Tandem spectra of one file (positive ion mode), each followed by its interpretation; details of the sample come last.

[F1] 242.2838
peaks = {242.2840: (1000, "C16H36N+ (precursor)"), 57.0703: (388, "C4H9+"), 71.0858: (321, "C5H11+"), 85.1012: (205, "C6H13+"), 72.0890: 24, 58.0736: 21, 95.0854: 16, 86.1044: 16, 109.1011: 14, 69.0701: 9}
-> Ion formula C16H36N+; adduct and structure open. Likely class: Organonitrogen compounds. RT = 314 s

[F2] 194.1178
peaks = {194.1177: (1000, "C11H16NO2+ (precursor)"), 135.0443: (554, "C8H7O2+"), 113.9637: 240, 58.0656: (167, "C3H8N+"), 131.9744: 152, 167.0705: 133, 95.0491: (125, "C6H7O+"), 81.0700: (79, "C6H9+"), 135.1187: 68, 95.0855: (56, "C7H11+")}
-> Ion formula C11H16NO2+; adduct and structure open. RT = 318 s.
Possible structures for C11H16NO2 [M]+ (probability): (4-carboxyphenyl)methyl-trimethylazanium, C[N+](C)(C)Cc1ccc(C(=O)O)cc1, p=0.22; (3-carboxyphenyl)methyl-trimethylazanium, C[N+](C)(C)Cc1cccc(C(=O)O)c1, p=0.06; something else, p=0.72

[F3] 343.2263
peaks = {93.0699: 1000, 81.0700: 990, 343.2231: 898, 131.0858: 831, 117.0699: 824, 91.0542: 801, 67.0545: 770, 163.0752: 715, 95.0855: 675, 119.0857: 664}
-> Unassigned. RT = 320 s

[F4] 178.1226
peaks = {178.1226: (1000, "C11H16NO+ (precursor)"), 119.0492: (489, "C8H7O+"), 161.1324: 315, 95.0854: (307, "C7H11+"), 81.0700: (296, "C6H9+"), 58.0655: (191, "C3H8N+"), 119.0856: (145, "C9H11+"), 67.0545: (144, "C5H7+"), 91.0551: (136, "C7H7+"), 133.1012: (119, "C10H13+")}
-> Ion formula C11H16NO+; adduct and structure open. RT = 320 s

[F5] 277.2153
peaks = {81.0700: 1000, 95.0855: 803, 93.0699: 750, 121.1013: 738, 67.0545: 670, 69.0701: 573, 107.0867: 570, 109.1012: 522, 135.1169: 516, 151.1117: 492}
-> No confident match or formula. RT = 320 s

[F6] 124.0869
peaks = {124.0870: (1000, "C6H10N3+ (precursor)"), 83.0604: (112, "C4H7N2+"), 69.0701: (109, "C5H9+"), 84.9597: 87, 81.0700: 70, 84.0446: 58, 82.0527: 47, 107.0603: (42, "C6H7N2+"), 80.0502: (35, "C5H6N+"), 96.0454: 34}
-> Ion formula C6H10N3+; adduct and structure open. RT = 324 s

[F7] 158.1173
peaks = {112.1121: (1000, "C7H14N+"), 86.0965: (421, "C5H12N+"), 131.9744: 206, 56.0500: (188, "C3H6N+"), 69.0702: (169, "C5H9+"), 102.0550: (168, "C4H8NO2+"), 158.1197: 162, 113.9637: 130, 113.1169: 102, 130.1230: (86, "C7H16NO+")}
-> Ion formula C8H16NO2+; adduct and structure open. RT = 325 s

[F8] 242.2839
peaks = {242.2840: (1000, "C16H36N+ (precursor)"), 57.0703: (427, "C4H9+"), 71.0858: (320, "C5H11+"), 85.1012: (212, "C6H13+"), 58.0737: 31, 72.0891: 21, 86.1048: 17, 95.0854: 12, 99.1167: 11, 69.0702: 10}
-> Ion formula C16H36N+; adduct and structure open. Likely class: Organonitrogen compounds. RT = 325 s

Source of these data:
Organism or sample type: Mus musculus
Mass spectrometer: Q-Exactive
Preparation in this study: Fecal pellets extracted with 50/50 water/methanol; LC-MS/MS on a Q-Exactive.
This injection: cage: 1; genotype: LDLR knockout; latitude and longitude as deposited: 32.84 N, 117.26 W; treatment: intermittent hypoxia (IHH); material: feces; extract: 50/50 water/methanol; medium: high-fat diet; time: collection 4; dose: 8 weeks; setting: In chamber
Study: Mouse Fecal Metabolites
Keywords: Mouse, Fecal, Feces
